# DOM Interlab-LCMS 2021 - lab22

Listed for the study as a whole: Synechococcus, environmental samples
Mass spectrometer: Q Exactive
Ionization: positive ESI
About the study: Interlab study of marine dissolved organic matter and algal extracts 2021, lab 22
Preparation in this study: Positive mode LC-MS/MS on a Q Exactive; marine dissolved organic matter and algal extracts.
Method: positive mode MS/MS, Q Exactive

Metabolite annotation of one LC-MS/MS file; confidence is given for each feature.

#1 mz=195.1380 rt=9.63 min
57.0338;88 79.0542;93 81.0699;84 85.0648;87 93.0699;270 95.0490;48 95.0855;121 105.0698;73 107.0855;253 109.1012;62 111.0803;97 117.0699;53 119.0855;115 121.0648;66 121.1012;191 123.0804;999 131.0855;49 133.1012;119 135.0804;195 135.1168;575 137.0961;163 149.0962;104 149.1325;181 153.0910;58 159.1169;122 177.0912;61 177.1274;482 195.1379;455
Composition C12H19O2+; not identified further.
Peaks:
- m/z 57.0338 C3H5O+
- m/z 79.0542 C6H7+
- m/z 81.0699 C6H9+
- m/z 85.0648 C5H9O+
- m/z 93.0699 C7H9+
- m/z 95.0490 C6H7O+
- m/z 95.0855 C7H11+
- m/z 105.0698 C8H9+
- m/z 107.0855 C8H11+
- m/z 109.1012 C8H13+
- m/z 111.0803 C7H11O+
- m/z 117.0699 C9H9+
- m/z 119.0855 C9H11+
- m/z 121.0648 C8H9O+
- m/z 121.1012 C9H13+
- m/z 123.0804 C8H11O+
- m/z 131.0855 C10H11+
- m/z 133.1012 C10H13+
- m/z 135.0804 C9H11O+
- m/z 135.1168 C10H15+
- m/z 137.0961 C9H13O+
- m/z 149.0962 C10H13O+
- m/z 149.1325 C11H17+
- m/z 153.0910 C9H13O2+
- m/z 159.1169 C12H15+
- m/z 177.1274 C12H17O+
- m/z 195.1379 precursor

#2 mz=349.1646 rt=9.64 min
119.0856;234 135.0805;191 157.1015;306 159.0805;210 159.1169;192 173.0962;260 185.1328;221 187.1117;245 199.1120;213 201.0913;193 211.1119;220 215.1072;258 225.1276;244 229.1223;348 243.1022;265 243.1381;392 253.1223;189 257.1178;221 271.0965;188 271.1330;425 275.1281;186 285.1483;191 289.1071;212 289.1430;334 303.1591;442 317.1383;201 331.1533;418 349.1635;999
Composition C19H25O6+; not identified further.
Peaks:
- m/z 119.0856 C9H11+
- m/z 135.0805 C9H11O+
- m/z 157.1015 C12H13+
- m/z 159.0805 C11H11O+
- m/z 159.1169 C12H15+
- m/z 173.0962 C12H13O+
- m/z 185.1328 C14H17+
- m/z 187.1117 C13H15O+
- m/z 199.1120 C14H15O+
- m/z 201.0913 C13H13O2+
- m/z 211.1119 C15H15O+
- m/z 215.1072 C14H15O2+
- m/z 225.1276 C16H17O+
- m/z 229.1223 C15H17O2+
- m/z 243.1022 C15H15O3+
- m/z 243.1381 C16H19O2+
- m/z 253.1223 C17H17O2+
- m/z 257.1178 C16H17O3+
- m/z 271.0965 C16H15O4+
- m/z 271.1330 C17H19O3+
- m/z 275.1281 C16H19O4+
- m/z 285.1483 C18H21O3+
- m/z 289.1071 C16H17O5+
- m/z 289.1430 C17H21O4+
- m/z 303.1591 C18H23O4+
- m/z 317.1383 C18H21O5+
- m/z 331.1533 C19H23O5+
- m/z 349.1635 precursor

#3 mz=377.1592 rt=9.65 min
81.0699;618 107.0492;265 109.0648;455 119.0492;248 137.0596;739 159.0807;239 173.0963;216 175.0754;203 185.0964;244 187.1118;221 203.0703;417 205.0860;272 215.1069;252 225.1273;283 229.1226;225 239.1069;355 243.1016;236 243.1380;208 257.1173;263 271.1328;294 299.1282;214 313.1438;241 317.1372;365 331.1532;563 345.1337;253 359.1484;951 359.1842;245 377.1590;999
Composition C20H25O7+; not identified further.
Peaks:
- m/z 81.0699 C6H9+
- m/z 107.0492 C7H7O+
- m/z 109.0648 C7H9O+
- m/z 119.0492 C8H7O+
- m/z 137.0596 C8H9O2+
- m/z 159.0807 C11H11O+
- m/z 173.0963 C12H13O+
- m/z 175.0754 C11H11O2+
- m/z 185.0964 C13H13O+
- m/z 187.1118 C13H15O+
- m/z 203.0703 C12H11O3+
- m/z 205.0860 C12H13O3+
- m/z 215.1069 C14H15O2+
- m/z 225.1273 C16H17O+
- m/z 229.1226 C15H17O2+
- m/z 239.1069 C16H15O2+
- m/z 243.1016 C15H15O3+
- m/z 243.1380 C16H19O2+
- m/z 257.1173 C16H17O3+
- m/z 271.1328 C17H19O3+
- m/z 299.1282 C18H19O4+
- m/z 313.1438 C19H21O4+
- m/z 317.1372 C18H21O5+
- m/z 331.1532 C19H23O5+
- m/z 345.1337 C19H21O6+
- m/z 359.1484 C20H23O6+
- m/z 377.1590 precursor

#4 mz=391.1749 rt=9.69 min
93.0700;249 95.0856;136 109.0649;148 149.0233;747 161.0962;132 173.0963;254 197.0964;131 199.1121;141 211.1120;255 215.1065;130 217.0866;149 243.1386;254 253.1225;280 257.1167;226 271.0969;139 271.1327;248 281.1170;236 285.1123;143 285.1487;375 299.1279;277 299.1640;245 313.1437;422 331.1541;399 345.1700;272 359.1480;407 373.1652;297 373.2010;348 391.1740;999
C21H27O7+; most likely C21H26O7 as [M+H]+. No structure assigned.
Peaks:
- m/z 93.0700 C7H9+
- m/z 95.0856 C7H11+
- m/z 109.0649 C7H9O+
- m/z 149.0233 C8H5O3+
- m/z 161.0962 C11H13O+
- m/z 173.0963 C12H13O+
- m/z 197.0964 C14H13O+
- m/z 199.1121 C14H15O+
- m/z 211.1120 C15H15O+
- m/z 215.1065 C14H15O2+
- m/z 217.0866 C13H13O3+
- m/z 243.1386 C16H19O2+
- m/z 253.1225 C17H17O2+
- m/z 257.1167 C16H17O3+
- m/z 271.0969 C16H15O4+
- m/z 271.1327 C17H19O3+
- m/z 281.1170 C18H17O3+
- m/z 285.1123 C17H17O4+
- m/z 285.1487 C18H21O3+
- m/z 299.1279 C18H19O4+
- m/z 299.1640 C19H23O3+
- m/z 313.1437 C19H21O4+
- m/z 331.1541 C19H23O5+
- m/z 345.1700 C20H25O5+
- m/z 359.1480 C20H23O6+
- m/z 373.1652 C21H25O6+
- m/z 391.1740 precursor

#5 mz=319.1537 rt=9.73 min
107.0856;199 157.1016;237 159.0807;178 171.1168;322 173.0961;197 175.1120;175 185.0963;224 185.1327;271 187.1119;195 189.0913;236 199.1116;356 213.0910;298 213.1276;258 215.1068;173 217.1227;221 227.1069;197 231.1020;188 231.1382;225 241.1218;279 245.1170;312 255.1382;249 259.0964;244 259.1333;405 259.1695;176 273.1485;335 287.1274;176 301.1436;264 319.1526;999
Composition C18H23O5+; not identified further.
Peaks:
- m/z 107.0856 C8H11+
- m/z 157.1016 C12H13+
- m/z 159.0807 C11H11O+
- m/z 171.1168 C13H15+
- m/z 173.0961 C12H13O+
- m/z 175.1120 C12H15O+
- m/z 185.0963 C13H13O+
- m/z 185.1327 C14H17+
- m/z 187.1119 C13H15O+
- m/z 189.0913 C12H13O2+
- m/z 199.1116 C14H15O+
- m/z 213.0910 C14H13O2+
- m/z 213.1276 C15H17O+
- m/z 215.1068 C14H15O2+
- m/z 217.1227 C14H17O2+
- m/z 227.1069 C15H15O2+
- m/z 231.1020 C14H15O3+
- m/z 231.1382 C15H19O2+
- m/z 241.1218 C16H17O2+
- m/z 245.1170 C15H17O3+
- m/z 255.1382 C17H19O2+
- m/z 259.0964 C15H15O4+
- m/z 259.1333 C16H19O3+
- m/z 273.1485 C17H21O3+
- m/z 287.1274 C17H19O4+
- m/z 301.1436 C18H21O4+
- m/z 319.1526 precursor

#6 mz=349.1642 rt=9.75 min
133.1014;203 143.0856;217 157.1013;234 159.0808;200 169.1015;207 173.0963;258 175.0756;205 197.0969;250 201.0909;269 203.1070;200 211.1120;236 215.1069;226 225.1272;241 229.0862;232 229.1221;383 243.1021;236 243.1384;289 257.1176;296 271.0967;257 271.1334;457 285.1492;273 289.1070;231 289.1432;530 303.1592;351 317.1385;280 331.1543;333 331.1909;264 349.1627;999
C19H25O6+; most likely C19H24O6 as [M+H]+. No structure assigned.
Peaks:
- m/z 133.1014 C10H13+
- m/z 143.0856 C11H11+
- m/z 157.1013 C12H13+
- m/z 159.0808 C11H11O+
- m/z 169.1015 C13H13+
- m/z 173.0963 C12H13O+
- m/z 175.0756 C11H11O2+
- m/z 197.0969 C14H13O+
- m/z 201.0909 C13H13O2+
- m/z 203.1070 C13H15O2+
- m/z 211.1120 C15H15O+
- m/z 215.1069 C14H15O2+
- m/z 225.1272 C16H17O+
- m/z 229.0862 C14H13O3+
- m/z 229.1221 C15H17O2+
- m/z 243.1021 C15H15O3+
- m/z 243.1384 C16H19O2+
- m/z 257.1176 C16H17O3+
- m/z 271.0967 C16H15O4+
- m/z 271.1334 C17H19O3+
- m/z 285.1492 C18H21O3+
- m/z 289.1070 C16H17O5+
- m/z 289.1432 C17H21O4+
- m/z 303.1592 C18H23O4+
- m/z 317.1385 C18H21O5+
- m/z 331.1543 C19H23O5+
- m/z 349.1627 precursor

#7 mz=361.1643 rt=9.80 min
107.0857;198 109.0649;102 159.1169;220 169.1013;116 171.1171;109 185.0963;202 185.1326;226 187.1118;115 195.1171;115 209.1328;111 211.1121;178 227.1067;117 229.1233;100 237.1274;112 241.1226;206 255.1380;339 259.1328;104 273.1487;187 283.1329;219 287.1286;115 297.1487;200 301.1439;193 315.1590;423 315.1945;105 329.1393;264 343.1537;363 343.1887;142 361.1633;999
C20H25O6+; most likely C20H24O6 as [M+H]+. No structure assigned.
Peaks:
- m/z 107.0857 C8H11+
- m/z 109.0649 C7H9O+
- m/z 159.1169 C12H15+
- m/z 169.1013 C13H13+
- m/z 171.1171 C13H15+
- m/z 185.0963 C13H13O+
- m/z 185.1326 C14H17+
- m/z 187.1118 C13H15O+
- m/z 195.1171 C15H15+
- m/z 209.1328 C16H17+
- m/z 211.1121 C15H15O+
- m/z 227.1067 C15H15O2+
- m/z 229.1233 C15H17O2+
- m/z 237.1274 C17H17O+
- m/z 241.1226 C16H17O2+
- m/z 255.1380 C17H19O2+
- m/z 259.1328 C16H19O3+
- m/z 273.1487 C17H21O3+
- m/z 283.1329 C18H19O3+
- m/z 287.1286 C17H19O4+
- m/z 297.1487 C19H21O3+
- m/z 301.1439 C18H21O4+
- m/z 315.1590 C19H23O4+
- m/z 329.1393 C19H21O5+
- m/z 343.1537 C20H23O5+
- m/z 361.1633 precursor
Candidates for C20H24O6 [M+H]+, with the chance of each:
- C=C1CC23CC1(O)CCC2C12CC4OC4C(C)(C(=O)O1)C2C3C(=O)OC 0.19
- C=C1CC23CC1(O)CCC2C12CCC(=O)C(C)(C(=O)O1)C2C3C(=O)OC 0.14
- none of these 0.67

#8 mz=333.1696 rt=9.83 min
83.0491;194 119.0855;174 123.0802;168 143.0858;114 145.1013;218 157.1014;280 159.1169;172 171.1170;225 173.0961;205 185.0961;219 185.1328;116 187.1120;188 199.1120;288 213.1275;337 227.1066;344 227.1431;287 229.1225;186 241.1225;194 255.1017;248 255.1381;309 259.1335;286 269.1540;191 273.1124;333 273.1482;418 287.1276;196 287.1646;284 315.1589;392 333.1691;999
Composition C19H25O5+; not identified further.
Peaks:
- m/z 83.0491 C5H7O+
- m/z 119.0855 C9H11+
- m/z 123.0802 C8H11O+
- m/z 143.0858 C11H11+
- m/z 145.1013 C11H13+
- m/z 157.1014 C12H13+
- m/z 159.1169 C12H15+
- m/z 171.1170 C13H15+
- m/z 173.0961 C12H13O+
- m/z 185.0961 C13H13O+
- m/z 185.1328 C14H17+
- m/z 187.1120 C13H15O+
- m/z 199.1120 C14H15O+
- m/z 213.1275 C15H17O+
- m/z 227.1066 C15H15O2+
- m/z 227.1431 C16H19O+
- m/z 229.1225 C15H17O2+
- m/z 241.1225 C16H17O2+
- m/z 255.1017 C16H15O3+
- m/z 255.1381 C17H19O2+
- m/z 259.1335 C16H19O3+
- m/z 269.1540 C18H21O2+
- m/z 273.1124 C16H17O4+
- m/z 273.1482 C17H21O3+
- m/z 287.1276 C17H19O4+
- m/z 287.1646 C18H23O3+
- m/z 315.1589 C19H23O4+
- m/z 333.1691 precursor

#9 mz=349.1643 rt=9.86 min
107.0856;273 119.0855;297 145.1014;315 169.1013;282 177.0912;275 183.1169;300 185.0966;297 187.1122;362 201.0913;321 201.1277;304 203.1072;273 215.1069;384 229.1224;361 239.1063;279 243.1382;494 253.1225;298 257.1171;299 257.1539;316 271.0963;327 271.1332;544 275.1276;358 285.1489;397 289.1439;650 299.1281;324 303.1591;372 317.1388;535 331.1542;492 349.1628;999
Composition C19H25O6+; not identified further.
Peaks:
- m/z 107.0856 C8H11+
- m/z 119.0855 C9H11+
- m/z 145.1014 C11H13+
- m/z 169.1013 C13H13+
- m/z 177.0912 C11H13O2+
- m/z 183.1169 C14H15+
- m/z 185.0966 C13H13O+
- m/z 187.1122 C13H15O+
- m/z 201.0913 C13H13O2+
- m/z 201.1277 C14H17O+
- m/z 203.1072 C13H15O2+
- m/z 215.1069 C14H15O2+
- m/z 229.1224 C15H17O2+
- m/z 239.1063 C16H15O2+
- m/z 243.1382 C16H19O2+
- m/z 253.1225 C17H17O2+
- m/z 257.1171 C16H17O3+
- m/z 257.1539 C17H21O2+
- m/z 271.0963 C16H15O4+
- m/z 271.1332 C17H19O3+
- m/z 275.1276 C16H19O4+
- m/z 285.1489 C18H21O3+
- m/z 289.1439 C17H21O4+
- m/z 299.1281 C18H19O4+
- m/z 303.1591 C18H23O4+
- m/z 317.1388 C18H21O5+
- m/z 331.1542 C19H23O5+
- m/z 349.1628 precursor

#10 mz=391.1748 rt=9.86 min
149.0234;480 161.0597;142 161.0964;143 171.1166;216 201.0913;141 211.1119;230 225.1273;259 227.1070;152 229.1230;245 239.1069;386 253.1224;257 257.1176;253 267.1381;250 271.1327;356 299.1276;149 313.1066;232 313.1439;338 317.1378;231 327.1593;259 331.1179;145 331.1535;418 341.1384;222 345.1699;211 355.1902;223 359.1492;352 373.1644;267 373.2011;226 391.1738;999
C21H27O7+; most likely C21H26O7 as [M+H]+. No structure assigned.
Peaks:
- m/z 149.0234 C8H5O3+
- m/z 161.0597 C10H9O2+
- m/z 161.0964 C11H13O+
- m/z 171.1166 C13H15+
- m/z 201.0913 C13H13O2+
- m/z 211.1119 C15H15O+
- m/z 225.1273 C16H17O+
- m/z 227.1070 C15H15O2+
- m/z 229.1230 C15H17O2+
- m/z 239.1069 C16H15O2+
- m/z 253.1224 C17H17O2+
- m/z 257.1176 C16H17O3+
- m/z 267.1381 C18H19O2+
- m/z 271.1327 C17H19O3+
- m/z 299.1276 C18H19O4+
- m/z 313.1066 C18H17O5+
- m/z 313.1439 C19H21O4+
- m/z 317.1378 C18H21O5+
- m/z 327.1593 C20H23O4+
- m/z 331.1179 C18H19O6+
- m/z 331.1535 C19H23O5+
- m/z 341.1384 C20H21O5+
- m/z 345.1699 C20H25O5+
- m/z 359.1492 C20H23O6+
- m/z 373.1644 C21H25O6+
- m/z 391.1738 precursor
Candidates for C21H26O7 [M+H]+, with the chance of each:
- C=C1CC23CC1(O)CCC2C12C=COC(O1)C(C)(C(=O)OC)C2C3C(=O)OC 0.06
- Salvinorin B, COC(=O)C1CC(O)C(=O)C2C1(C)CCC1C(=O)OC(c3ccoc3)CC12C 0.06
- COC1=CC(O)C2CC3OC(=O)CC4C(C)=C(OC)C(=O)C(C2(C)C1=O)C34C 0.04
- none of these 0.84

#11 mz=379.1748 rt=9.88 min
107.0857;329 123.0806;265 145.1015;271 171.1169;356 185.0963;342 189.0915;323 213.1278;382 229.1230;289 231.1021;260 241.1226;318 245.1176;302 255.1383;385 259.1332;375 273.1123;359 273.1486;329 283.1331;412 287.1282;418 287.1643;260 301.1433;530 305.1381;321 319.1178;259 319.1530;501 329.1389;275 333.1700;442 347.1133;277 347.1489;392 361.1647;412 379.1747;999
C20H27O7+; most likely C20H26O7 as [M+H]+. No structure assigned.
Peaks:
- m/z 107.0857 C8H11+
- m/z 123.0806 C8H11O+
- m/z 145.1015 C11H13+
- m/z 171.1169 C13H15+
- m/z 185.0963 C13H13O+
- m/z 189.0915 C12H13O2+
- m/z 213.1278 C15H17O+
- m/z 229.1230 C15H17O2+
- m/z 231.1021 C14H15O3+
- m/z 241.1226 C16H17O2+
- m/z 245.1176 C15H17O3+
- m/z 255.1383 C17H19O2+
- m/z 259.1332 C16H19O3+
- m/z 273.1123 C16H17O4+
- m/z 273.1486 C17H21O3+
- m/z 283.1331 C18H19O3+
- m/z 287.1282 C17H19O4+
- m/z 287.1643 C18H23O3+
- m/z 301.1433 C18H21O4+
- m/z 305.1381 C17H21O5+
- m/z 319.1178 C17H19O6+
- m/z 319.1530 C18H23O5+
- m/z 329.1389 C19H21O5+
- m/z 333.1700 C19H25O5+
- m/z 347.1489 C19H23O6+
- m/z 361.1647 C20H25O6+
- m/z 379.1747 precursor
Candidates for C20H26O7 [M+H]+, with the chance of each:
- COC(=O)CC1OC(=O)C=C2C3(C)CCCC(C)(C(C)=O)C3C(O)C3OC213 0.15
- none of these 0.85

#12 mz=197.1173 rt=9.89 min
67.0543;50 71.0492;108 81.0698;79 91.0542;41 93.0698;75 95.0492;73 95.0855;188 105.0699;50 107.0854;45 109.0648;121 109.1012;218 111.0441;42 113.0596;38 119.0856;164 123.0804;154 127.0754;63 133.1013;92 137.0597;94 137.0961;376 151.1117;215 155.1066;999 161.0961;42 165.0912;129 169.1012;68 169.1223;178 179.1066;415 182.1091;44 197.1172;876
Composition C11H17O3+; not identified further.
Peaks:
- m/z 67.0543 C5H7+
- m/z 71.0492 C4H7O+
- m/z 81.0698 C6H9+
- m/z 91.0542 C7H7+
- m/z 93.0698 C7H9+
- m/z 95.0492 C6H7O+
- m/z 95.0855 C7H11+
- m/z 105.0699 C8H9+
- m/z 107.0854 C8H11+
- m/z 109.0648 C7H9O+
- m/z 109.1012 C8H13+
- m/z 111.0441 C6H7O2+
- m/z 119.0856 C9H11+
- m/z 123.0804 C8H11O+
- m/z 127.0754 C7H11O2+
- m/z 133.1013 C10H13+
- m/z 137.0597 C8H9O2+
- m/z 137.0961 C9H13O+
- m/z 151.1117 C10H15O+
- m/z 155.1066 C9H15O2+
- m/z 161.0961 C11H13O+
- m/z 165.0912 C10H13O2+
- m/z 169.1223 C10H17O2+
- m/z 179.1066 C11H15O2+
- m/z 197.1172 precursor

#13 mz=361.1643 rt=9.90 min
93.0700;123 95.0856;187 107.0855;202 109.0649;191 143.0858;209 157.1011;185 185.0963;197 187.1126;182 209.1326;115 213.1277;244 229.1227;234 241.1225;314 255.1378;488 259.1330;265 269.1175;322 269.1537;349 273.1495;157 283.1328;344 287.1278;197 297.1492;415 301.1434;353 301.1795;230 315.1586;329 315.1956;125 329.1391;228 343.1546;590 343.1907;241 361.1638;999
Composition C20H25O6+; not identified further.
Peaks:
- m/z 93.0700 C7H9+
- m/z 95.0856 C7H11+
- m/z 107.0855 C8H11+
- m/z 109.0649 C7H9O+
- m/z 143.0858 C11H11+
- m/z 157.1011 C12H13+
- m/z 185.0963 C13H13O+
- m/z 187.1126 C13H15O+
- m/z 209.1326 C16H17+
- m/z 213.1277 C15H17O+
- m/z 229.1227 C15H17O2+
- m/z 241.1225 C16H17O2+
- m/z 255.1378 C17H19O2+
- m/z 259.1330 C16H19O3+
- m/z 269.1175 C17H17O3+
- m/z 269.1537 C18H21O2+
- m/z 273.1495 C17H21O3+
- m/z 283.1328 C18H19O3+
- m/z 287.1278 C17H19O4+
- m/z 297.1492 C19H21O3+
- m/z 301.1434 C18H21O4+
- m/z 315.1586 C19H23O4+
- m/z 329.1391 C19H21O5+
- m/z 343.1546 C20H23O5+
- m/z 361.1638 precursor

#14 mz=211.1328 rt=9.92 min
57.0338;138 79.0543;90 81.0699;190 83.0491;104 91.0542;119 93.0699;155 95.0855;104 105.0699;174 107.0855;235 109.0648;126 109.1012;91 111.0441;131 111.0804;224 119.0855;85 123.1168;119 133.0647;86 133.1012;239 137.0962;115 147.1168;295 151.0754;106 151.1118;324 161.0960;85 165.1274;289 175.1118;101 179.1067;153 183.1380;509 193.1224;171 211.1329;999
Composition C12H19O3+; not identified further.
Peaks:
- m/z 57.0338 C3H5O+
- m/z 79.0543 C6H7+
- m/z 81.0699 C6H9+
- m/z 83.0491 C5H7O+
- m/z 91.0542 C7H7+
- m/z 93.0699 C7H9+
- m/z 95.0855 C7H11+
- m/z 105.0699 C8H9+
- m/z 107.0855 C8H11+
- m/z 109.0648 C7H9O+
- m/z 109.1012 C8H13+
- m/z 111.0441 C6H7O2+
- m/z 111.0804 C7H11O+
- m/z 119.0855 C9H11+
- m/z 123.1168 C9H15+
- m/z 133.0647 C9H9O+
- m/z 133.1012 C10H13+
- m/z 137.0962 C9H13O+
- m/z 147.1168 C11H15+
- m/z 151.0754 C9H11O2+
- m/z 151.1118 C10H15O+
- m/z 161.0960 C11H13O+
- m/z 165.1274 C11H17O+
- m/z 175.1118 C12H15O+
- m/z 179.1067 C11H15O2+
- m/z 183.1380 C11H19O2+
- m/z 193.1224 C12H17O2+
- m/z 211.1329 precursor

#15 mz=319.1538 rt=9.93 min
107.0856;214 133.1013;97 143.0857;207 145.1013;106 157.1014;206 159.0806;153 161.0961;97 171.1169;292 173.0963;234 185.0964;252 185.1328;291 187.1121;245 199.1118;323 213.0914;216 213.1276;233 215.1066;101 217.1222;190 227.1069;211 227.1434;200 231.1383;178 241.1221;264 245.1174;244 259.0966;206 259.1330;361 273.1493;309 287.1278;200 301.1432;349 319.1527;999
Composition C18H23O5+; not identified further.
Peaks:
- m/z 107.0856 C8H11+
- m/z 133.1013 C10H13+
- m/z 143.0857 C11H11+
- m/z 145.1013 C11H13+
- m/z 157.1014 C12H13+
- m/z 159.0806 C11H11O+
- m/z 161.0961 C11H13O+
- m/z 171.1169 C13H15+
- m/z 173.0963 C12H13O+
- m/z 185.0964 C13H13O+
- m/z 185.1328 C14H17+
- m/z 187.1121 C13H15O+
- m/z 199.1118 C14H15O+
- m/z 213.0914 C14H13O2+
- m/z 213.1276 C15H17O+
- m/z 215.1066 C14H15O2+
- m/z 217.1222 C14H17O2+
- m/z 227.1069 C15H15O2+
- m/z 227.1434 C16H19O+
- m/z 231.1383 C15H19O2+
- m/z 241.1221 C16H17O2+
- m/z 245.1174 C15H17O3+
- m/z 259.0966 C15H15O4+
- m/z 259.1330 C16H19O3+
- m/z 273.1493 C17H21O3+
- m/z 287.1278 C17H19O4+
- m/z 301.1432 C18H21O4+
- m/z 319.1527 precursor

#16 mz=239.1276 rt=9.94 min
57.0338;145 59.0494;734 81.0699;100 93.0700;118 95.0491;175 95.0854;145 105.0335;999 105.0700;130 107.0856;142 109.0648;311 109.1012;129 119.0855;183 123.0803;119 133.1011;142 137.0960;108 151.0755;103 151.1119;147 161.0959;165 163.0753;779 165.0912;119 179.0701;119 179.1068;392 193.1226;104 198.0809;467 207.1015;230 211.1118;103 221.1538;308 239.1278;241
C13H19O4+; most likely C13H18O4 as [M+H]+. No structure assigned. Class: Benzene and substituted derivatives.
Peaks:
- m/z 57.0338 C3H5O+
- m/z 59.0494 C3H7O+
- m/z 81.0699 C6H9+
- m/z 93.0700 C7H9+
- m/z 95.0491 C6H7O+
- m/z 95.0854 C7H11+
- m/z 105.0335 C7H5O+
- m/z 105.0700 C8H9+
- m/z 107.0856 C8H11+
- m/z 109.0648 C7H9O+
- m/z 109.1012 C8H13+
- m/z 119.0855 C9H11+
- m/z 123.0803 C8H11O+
- m/z 133.1011 C10H13+
- m/z 137.0960 C9H13O+
- m/z 151.0755 C9H11O2+
- m/z 151.1119 C10H15O+
- m/z 161.0959 C11H13O+
- m/z 163.0753 C10H11O2+
- m/z 165.0912 C10H13O2+
- m/z 179.0701 C10H11O3+
- m/z 179.1068 C11H15O2+
- m/z 193.1226 C12H17O2+
- m/z 207.1015 C12H15O3+
- m/z 239.1278 precursor

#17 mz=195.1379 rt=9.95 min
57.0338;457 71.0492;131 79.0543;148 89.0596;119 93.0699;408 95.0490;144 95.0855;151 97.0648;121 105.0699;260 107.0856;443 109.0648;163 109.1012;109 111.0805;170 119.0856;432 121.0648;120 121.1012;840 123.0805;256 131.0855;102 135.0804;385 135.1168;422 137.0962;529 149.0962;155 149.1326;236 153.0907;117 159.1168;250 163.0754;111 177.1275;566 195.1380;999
Composition C12H19O2+; not identified further.
Peaks:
- m/z 57.0338 C3H5O+
- m/z 71.0492 C4H7O+
- m/z 79.0543 C6H7+
- m/z 93.0699 C7H9+
- m/z 95.0490 C6H7O+
- m/z 95.0855 C7H11+
- m/z 97.0648 C6H9O+
- m/z 105.0699 C8H9+
- m/z 107.0856 C8H11+
- m/z 109.0648 C7H9O+
- m/z 109.1012 C8H13+
- m/z 111.0805 C7H11O+
- m/z 119.0856 C9H11+
- m/z 121.0648 C8H9O+
- m/z 121.1012 C9H13+
- m/z 123.0805 C8H11O+
- m/z 131.0855 C10H11+
- m/z 135.0804 C9H11O+
- m/z 135.1168 C10H15+
- m/z 137.0962 C9H13O+
- m/z 149.0962 C10H13O+
- m/z 149.1326 C11H17+
- m/z 153.0907 C9H13O2+
- m/z 159.1168 C12H15+
- m/z 177.1275 C12H17O+
- m/z 195.1380 precursor

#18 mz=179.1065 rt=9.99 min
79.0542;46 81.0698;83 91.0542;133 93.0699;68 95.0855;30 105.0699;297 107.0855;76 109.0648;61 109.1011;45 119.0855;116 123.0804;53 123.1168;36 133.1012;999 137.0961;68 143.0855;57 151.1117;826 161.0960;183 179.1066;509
Composition C11H15O2+; not identified further.
Peaks:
- m/z 79.0542 C6H7+
- m/z 81.0698 C6H9+
- m/z 91.0542 C7H7+
- m/z 93.0699 C7H9+
- m/z 105.0699 C8H9+
- m/z 107.0855 C8H11+
- m/z 109.0648 C7H9O+
- m/z 109.1011 C8H13+
- m/z 119.0855 C9H11+
- m/z 123.0804 C8H11O+
- m/z 133.1012 C10H13+
- m/z 137.0961 C9H13O+
- m/z 143.0855 C11H11+
- m/z 151.1117 C10H15O+
- m/z 161.0960 C11H13O+
- m/z 179.1066 precursor

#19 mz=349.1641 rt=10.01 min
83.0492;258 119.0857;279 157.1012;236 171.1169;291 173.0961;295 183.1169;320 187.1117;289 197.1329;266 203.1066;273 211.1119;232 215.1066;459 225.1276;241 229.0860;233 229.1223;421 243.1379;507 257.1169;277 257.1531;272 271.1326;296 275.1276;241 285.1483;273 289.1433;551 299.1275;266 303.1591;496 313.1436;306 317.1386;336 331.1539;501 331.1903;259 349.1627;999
Composition C19H25O6+; not identified further.
Peaks:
- m/z 83.0492 C5H7O+
- m/z 119.0857 C9H11+
- m/z 157.1012 C12H13+
- m/z 171.1169 C13H15+
- m/z 173.0961 C12H13O+
- m/z 183.1169 C14H15+
- m/z 187.1117 C13H15O+
- m/z 197.1329 C15H17+
- m/z 203.1066 C13H15O2+
- m/z 211.1119 C15H15O+
- m/z 215.1066 C14H15O2+
- m/z 225.1276 C16H17O+
- m/z 229.0860 C14H13O3+
- m/z 229.1223 C15H17O2+
- m/z 243.1379 C16H19O2+
- m/z 257.1169 C16H17O3+
- m/z 257.1531 C17H21O2+
- m/z 271.1326 C17H19O3+
- m/z 275.1276 C16H19O4+
- m/z 285.1483 C18H21O3+
- m/z 289.1433 C17H21O4+
- m/z 299.1275 C18H19O4+
- m/z 303.1591 C18H23O4+
- m/z 313.1436 C19H21O4+
- m/z 317.1386 C18H21O5+
- m/z 331.1539 C19H23O5+
- m/z 349.1627 precursor

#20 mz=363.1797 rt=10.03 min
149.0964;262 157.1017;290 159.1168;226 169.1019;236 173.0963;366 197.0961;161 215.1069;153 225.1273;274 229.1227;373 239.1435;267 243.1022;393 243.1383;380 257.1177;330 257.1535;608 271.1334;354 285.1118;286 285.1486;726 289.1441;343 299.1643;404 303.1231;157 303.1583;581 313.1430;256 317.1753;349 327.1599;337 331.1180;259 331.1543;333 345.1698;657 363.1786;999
C20H27O6+; most likely C20H26O6 as [M+H]+. No structure assigned.
Peaks:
- m/z 149.0964 C10H13O+
- m/z 157.1017 C12H13+
- m/z 159.1168 C12H15+
- m/z 169.1019 C13H13+
- m/z 173.0963 C12H13O+
- m/z 197.0961 C14H13O+
- m/z 215.1069 C14H15O2+
- m/z 225.1273 C16H17O+
- m/z 229.1227 C15H17O2+
- m/z 239.1435 C17H19O+
- m/z 243.1022 C15H15O3+
- m/z 243.1383 C16H19O2+
- m/z 257.1177 C16H17O3+
- m/z 257.1535 C17H21O2+
- m/z 271.1334 C17H19O3+
- m/z 285.1118 C17H17O4+
- m/z 285.1486 C18H21O3+
- m/z 289.1441 C17H21O4+
- m/z 299.1643 C19H23O3+
- m/z 303.1231 C17H19O5+
- m/z 303.1583 C18H23O4+
- m/z 313.1430 C19H21O4+
- m/z 317.1753 C19H25O4+
- m/z 327.1599 C20H23O4+
- m/z 331.1543 C19H23O5+
- m/z 345.1698 C20H25O5+
- m/z 363.1786 precursor

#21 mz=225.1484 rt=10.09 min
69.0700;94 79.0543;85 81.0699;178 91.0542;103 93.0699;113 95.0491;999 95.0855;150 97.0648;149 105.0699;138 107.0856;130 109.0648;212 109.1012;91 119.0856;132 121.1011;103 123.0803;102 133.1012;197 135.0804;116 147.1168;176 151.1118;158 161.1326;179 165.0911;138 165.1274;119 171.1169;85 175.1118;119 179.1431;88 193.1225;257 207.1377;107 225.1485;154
C13H21O3+; most likely C13H20O3 as [M+H]+. No structure assigned.
Peaks:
- m/z 69.0700 C5H9+
- m/z 79.0543 C6H7+
- m/z 81.0699 C6H9+
- m/z 91.0542 C7H7+
- m/z 93.0699 C7H9+
- m/z 95.0491 C6H7O+
- m/z 95.0855 C7H11+
- m/z 97.0648 C6H9O+
- m/z 105.0699 C8H9+
- m/z 107.0856 C8H11+
- m/z 109.0648 C7H9O+
- m/z 109.1012 C8H13+
- m/z 119.0856 C9H11+
- m/z 121.1011 C9H13+
- m/z 123.0803 C8H11O+
- m/z 133.1012 C10H13+
- m/z 135.0804 C9H11O+
- m/z 147.1168 C11H15+
- m/z 151.1118 C10H15O+
- m/z 161.1326 C12H17+
- m/z 165.0911 C10H13O2+
- m/z 165.1274 C11H17O+
- m/z 171.1169 C13H15+
- m/z 175.1118 C12H15O+
- m/z 179.1431 C12H19O+
- m/z 193.1225 C12H17O2+
- m/z 207.1377 C13H19O2+
- m/z 225.1485 precursor

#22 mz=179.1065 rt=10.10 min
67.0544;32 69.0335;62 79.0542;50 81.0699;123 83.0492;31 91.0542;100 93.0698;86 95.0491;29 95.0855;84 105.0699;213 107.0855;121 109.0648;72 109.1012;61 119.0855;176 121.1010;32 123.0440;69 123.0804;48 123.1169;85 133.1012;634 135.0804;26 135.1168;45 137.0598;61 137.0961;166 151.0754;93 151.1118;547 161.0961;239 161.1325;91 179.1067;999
Composition C11H15O2+; not identified further.
Peaks:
- m/z 67.0544 C5H7+
- m/z 69.0335 C4H5O+
- m/z 79.0542 C6H7+
- m/z 81.0699 C6H9+
- m/z 83.0492 C5H7O+
- m/z 91.0542 C7H7+
- m/z 93.0698 C7H9+
- m/z 95.0491 C6H7O+
- m/z 95.0855 C7H11+
- m/z 105.0699 C8H9+
- m/z 107.0855 C8H11+
- m/z 109.0648 C7H9O+
- m/z 109.1012 C8H13+
- m/z 119.0855 C9H11+
- m/z 121.1010 C9H13+
- m/z 123.0440 C7H7O2+
- m/z 123.0804 C8H11O+
- m/z 123.1169 C9H15+
- m/z 133.1012 C10H13+
- m/z 135.0804 C9H11O+
- m/z 135.1168 C10H15+
- m/z 137.0598 C8H9O2+
- m/z 137.0961 C9H13O+
- m/z 151.0754 C9H11O2+
- m/z 151.1118 C10H15O+
- m/z 161.0961 C11H13O+
- m/z 179.1067 precursor
